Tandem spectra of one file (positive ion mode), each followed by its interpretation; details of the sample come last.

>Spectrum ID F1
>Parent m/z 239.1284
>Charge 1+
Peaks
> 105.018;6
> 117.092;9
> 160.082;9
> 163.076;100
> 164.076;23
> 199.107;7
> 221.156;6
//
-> Ion C13H19O4+, likely [M+H]+ of C13H18O4; structure open. (p = 0.94). Retention 248 s.
Ranked candidates for C13H18O4 [M+H]+: 1-(2-hydroxypropoxy)propan-2-yl benzoate, CC(O)COCC(C)OC(=O)c1ccccc1, p=0.30; 3-(3-hydroxypropoxy)propyl benzoate, O=C(OCCCOCCCO)c1ccccc1, p=0.12; 2-(2-hydroxypropoxy)propyl benzoate, CC(O)COC(C)COC(=O)c1ccccc1, p=0.06; 1-(1-hydroxypropan-2-yloxy)propan-2-yl benzoate, CC(CO)OCC(C)OC(=O)c1ccccc1, p=0.06; 2-(1-hydroxypropan-2-yloxy)propyl benzoate, CC(CO)OC(C)COC(=O)c1ccccc1, p=0.03; something else, p=0.43
Peak assignments: 105.018 C3H5O4+; 117.092 C6H13O2+; 163.076 C10H11O2+ (C3H8O2 lost)

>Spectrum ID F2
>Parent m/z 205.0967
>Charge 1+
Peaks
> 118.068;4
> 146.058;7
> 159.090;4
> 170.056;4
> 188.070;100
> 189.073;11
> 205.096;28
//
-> C11H12N2O2, seen as [M+H]+. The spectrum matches Tryptophan, C(c1c[nH]c2ccccc12)C(N)C(=O)O (MSI level 2). Alternative with the same formula: O=C(O)CNCc1c[nH]c2ccccc12. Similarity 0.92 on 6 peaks. Retention 107 s.
Peak assignments: 188.070 C11H10NO2+ (NH3 lost); 205.096 C11H13N2O2+ (precursor)

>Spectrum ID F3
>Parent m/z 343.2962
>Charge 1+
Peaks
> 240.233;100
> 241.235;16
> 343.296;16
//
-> Ion formula C19H39N2O3+; adduct and structure open. Likely class: Carboxylic acids and derivatives. (p = 1.00). Retention 285 s.
Peak assignments: 240.233 C15H30NO+; 343.296 C19H39N2O3+ (precursor)

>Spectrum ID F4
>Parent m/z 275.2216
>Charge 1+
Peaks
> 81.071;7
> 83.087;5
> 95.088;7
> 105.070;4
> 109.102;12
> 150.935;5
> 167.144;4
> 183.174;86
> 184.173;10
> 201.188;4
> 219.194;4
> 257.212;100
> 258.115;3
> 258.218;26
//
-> Lipid MG 12:0 (C15H30O4, [M+H]+); chains and positions are not fixed. (p = 0.92). Retention 348 s.
Peak assignments: 105.070 C8H9+; 109.102 C8H13+; 183.174 C12H23O+ (C3H8O3 lost); 219.194 C12H27O3+ (C3H4O lost); 257.212 C15H29O3+ (H2O lost)

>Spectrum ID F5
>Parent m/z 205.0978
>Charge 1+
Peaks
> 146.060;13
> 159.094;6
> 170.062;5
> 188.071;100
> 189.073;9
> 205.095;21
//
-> Neutral formula C11H12N2O2 ([M+H]+); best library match Tryptophan, SMILES NC(Cc1c[nH]c2ccccc12)C(=O)O. Alternative with the same formula: O=C(O)CNCc1c[nH]c2ccccc12. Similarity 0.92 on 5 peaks. Retention 108 s.
Peak assignments: 146.060 C9H8NO+ (C2H5NO lost); 188.071 C11H10NO2+ (NH3 lost); 205.095 C11H13N2O2+ (precursor)

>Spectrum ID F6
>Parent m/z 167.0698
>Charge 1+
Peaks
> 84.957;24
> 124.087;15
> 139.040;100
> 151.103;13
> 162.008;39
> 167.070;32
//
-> Ion C9H11O3+, likely [M+H]+ of C9H10O3; structure open. (p = 0.91). Retention 227 s.
Ranked candidates for C9H10O3 [M+H]+: 4-ethoxybenzoic acid, CCOc1ccc(C(=O)O)cc1, p=0.24; 3,4-dihydro-2H-chromene-7,8-diol, Oc1ccc2c(c1O)OCCC2, p=0.09; 3,4-dihydro-2H-chromene-5,6-diol, Oc1ccc2c(c1O)CCCO2, p=0.04; something else, p=0.63
Peak assignments: 139.040 C7H7O3+ (C2H4 lost); 167.070 C9H11O3+ (precursor)

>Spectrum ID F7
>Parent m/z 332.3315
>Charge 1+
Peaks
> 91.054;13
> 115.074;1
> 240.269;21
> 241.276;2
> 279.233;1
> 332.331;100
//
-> Benzyl-dimethyl-tetradecylammonium, CCCCCCCCCCCCCC[N+](C)(C)Cc1ccccc1 or a close isomer (C23H42N, [M]+). (p = 0.96). Retention 371 s.
Ranked candidates for C23H42N [M]+: Benzyl-dimethyl-tetradecylammonium, CCCCCCCCCCCCCC[N+](C)(C)Cc1ccccc1, p=0.96; something else, p=0.04
Peak assignments: 91.054 C7H7+; 240.269 C16H34N+ (C7H8 lost); 332.331 C23H42N+ (precursor)

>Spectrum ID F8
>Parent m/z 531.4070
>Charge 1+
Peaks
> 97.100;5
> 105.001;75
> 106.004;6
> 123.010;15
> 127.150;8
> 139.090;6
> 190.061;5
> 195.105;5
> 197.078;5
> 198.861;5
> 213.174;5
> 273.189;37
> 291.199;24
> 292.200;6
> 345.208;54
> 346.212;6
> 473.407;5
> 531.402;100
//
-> Level 3: C30H58O5S | [M+H]+ | CCCCCCCCCCCCOC(=O)CCSCCC(=O)OCCCCCCC(O)CCCCC or isomer Branching and double-bond position are not determined by this spectrum. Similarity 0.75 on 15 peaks. Retention 536 s.
Peak assignments: 97.100 C7H13+; 105.001 C3H5O2S+; 123.010 C3H7O3S+; 273.189 C15H29O2S+; 291.199 C15H31O3S+; 345.208 C18H33O4S+; 531.402 C30H59O5S+ (precursor)

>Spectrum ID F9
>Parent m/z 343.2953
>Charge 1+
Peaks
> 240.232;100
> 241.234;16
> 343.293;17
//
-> Ion formula C19H39N2O3+; adduct and structure open. Likely class: Carboxylic acids and derivatives. (p = 0.98). Retention 282 s.
Peak assignments: 240.232 C15H30NO+; 343.293 C19H39N2O3+ (precursor)

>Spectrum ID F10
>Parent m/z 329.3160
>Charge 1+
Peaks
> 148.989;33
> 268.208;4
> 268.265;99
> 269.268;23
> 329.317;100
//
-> Ion C19H41N2O2+, likely [M+H]+ of C19H40N2O2; structure open. (p = 0.95). Retention 319 s.
Ranked candidates for C19H40N2O2 [M+H]+: N,N-dimethyl-3-(tetradecanoylamino)propan-1-amine oxide, CCCCCCCCCCCCCC(=O)NCCC[N+](C)(C)[O-], p=0.50; something else, p=0.50
Peak assignments: 268.265 C17H34NO+ (C2H7NO lost); 329.317 C19H41N2O2+ (precursor)

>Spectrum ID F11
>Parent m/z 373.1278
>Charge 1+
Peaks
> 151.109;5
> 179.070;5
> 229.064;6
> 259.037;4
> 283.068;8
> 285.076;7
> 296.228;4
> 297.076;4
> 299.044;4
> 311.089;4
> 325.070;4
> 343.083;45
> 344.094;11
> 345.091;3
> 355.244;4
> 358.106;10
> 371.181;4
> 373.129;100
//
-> Ion C20H21O7+, likely [M+H]+ of C20H20O7; structure open. Likely class: Flavonoids. (p = 0.93). Retention 304 s.
Ranked candidates for C20H20O7 [M+H]+: Tangeritin, COc1ccc(-c2cc(=O)c3c(OC)c(OC)c(OC)c(OC)c3o2)cc1, p=0.16; something else, p=0.84
Peak assignments: 179.070 C10H11O3+; 229.064 C17H9O+; 285.076 C16H13O5+ (C4H8O2 lost); 297.076 C17H13O5+ (C3H8O2 lost); 311.089 C18H15O5+ (C2H6O2 lost); 325.070 C18H13O6+ (C2H8O lost); 343.083 C18H15O7+ (C2H6 lost); 358.106 C19H18O7+•; 373.129 C20H21O7+ (precursor)

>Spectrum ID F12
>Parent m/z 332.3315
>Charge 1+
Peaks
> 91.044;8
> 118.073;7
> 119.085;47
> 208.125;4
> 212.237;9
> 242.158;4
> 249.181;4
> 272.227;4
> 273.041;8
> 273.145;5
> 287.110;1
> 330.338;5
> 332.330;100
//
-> Ion formula C23H42N+; adduct and structure open. (p = 0.94). Retention 358 s.
Peak assignments: 119.085 C9H11+; 212.237 C14H30N+; 332.330 C23H42N+ (precursor)

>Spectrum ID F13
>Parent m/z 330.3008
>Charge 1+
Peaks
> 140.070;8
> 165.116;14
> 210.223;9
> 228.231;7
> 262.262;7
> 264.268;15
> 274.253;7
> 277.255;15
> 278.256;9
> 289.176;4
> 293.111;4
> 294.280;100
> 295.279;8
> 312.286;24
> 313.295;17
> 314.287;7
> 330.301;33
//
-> Ion C19H40NO3+, likely [M+H]+ of C19H39NO3; structure open. (p = 0.92). Retention 311 s.
Peak assignments: 228.231 C14H30NO+; 264.268 C18H34N+ (CH6O3 lost); 294.280 C19H36NO+ (2 H2O lost); 330.301 C19H40NO3+ (precursor)

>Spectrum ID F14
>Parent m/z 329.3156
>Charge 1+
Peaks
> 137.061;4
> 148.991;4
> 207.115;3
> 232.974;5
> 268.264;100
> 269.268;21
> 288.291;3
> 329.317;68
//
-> Ion C19H41N2O2+, likely [M+H]+ of C19H40N2O2; structure open. (p = 0.96). Retention 318 s.
Ranked candidates for C19H40N2O2 [M+H]+: N,N-dimethyl-3-(tetradecanoylamino)propan-1-amine oxide, CCCCCCCCCCCCCC(=O)NCCC[N+](C)(C)[O-], p=0.50; something else, p=0.50
Peak assignments: 268.264 C17H34NO+ (C2H7NO lost); 329.317 C19H41N2O2+ (precursor)

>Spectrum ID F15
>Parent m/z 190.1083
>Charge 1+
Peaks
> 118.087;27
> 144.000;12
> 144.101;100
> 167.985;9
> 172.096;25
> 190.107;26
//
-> Ion formula C8H16NO4+; adduct and structure open. Likely class: Carboxylic acids and derivatives. (p = 1.00). Retention 135 s.
Peak assignments: 118.087 C5H12NO2+ (C3H4O2 lost); 144.101 C7H14NO2+ (CH2O2 lost); 172.096 C8H14NO3+ (H2O lost); 190.107 C8H16NO4+ (precursor)

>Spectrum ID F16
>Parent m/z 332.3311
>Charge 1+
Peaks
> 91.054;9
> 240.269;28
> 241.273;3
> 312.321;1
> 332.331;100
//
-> Benzyl-dimethyl-tetradecylammonium, CCCCCCCCCCCCCC[N+](C)(C)Cc1ccccc1 or a close isomer (C23H42N, [M]+). (p = 0.97). Retention 371 s.
Ranked candidates for C23H42N [M]+: Benzyl-dimethyl-tetradecylammonium, CCCCCCCCCCCCCC[N+](C)(C)Cc1ccccc1, p=0.97; something else, p=0.03
Peak assignments: 91.054 C7H7+; 240.269 C16H34N+ (C7H8 lost); 332.331 C23H42N+ (precursor)

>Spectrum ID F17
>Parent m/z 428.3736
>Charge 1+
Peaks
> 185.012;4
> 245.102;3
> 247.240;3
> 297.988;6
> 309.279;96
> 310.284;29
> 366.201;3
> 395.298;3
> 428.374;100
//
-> Ion formula C25H50NO4+; adduct and structure open. (p = 0.96). Retention 368 s.
Peak assignments: 309.279 C20H37O2+; 428.374 C25H50NO4+ (precursor)

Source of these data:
Source: Homo sapiens
Instrument: maXis
Preparation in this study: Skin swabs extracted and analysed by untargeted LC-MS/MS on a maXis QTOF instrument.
Clinical group: healthy
Material: skin swab
Dataset: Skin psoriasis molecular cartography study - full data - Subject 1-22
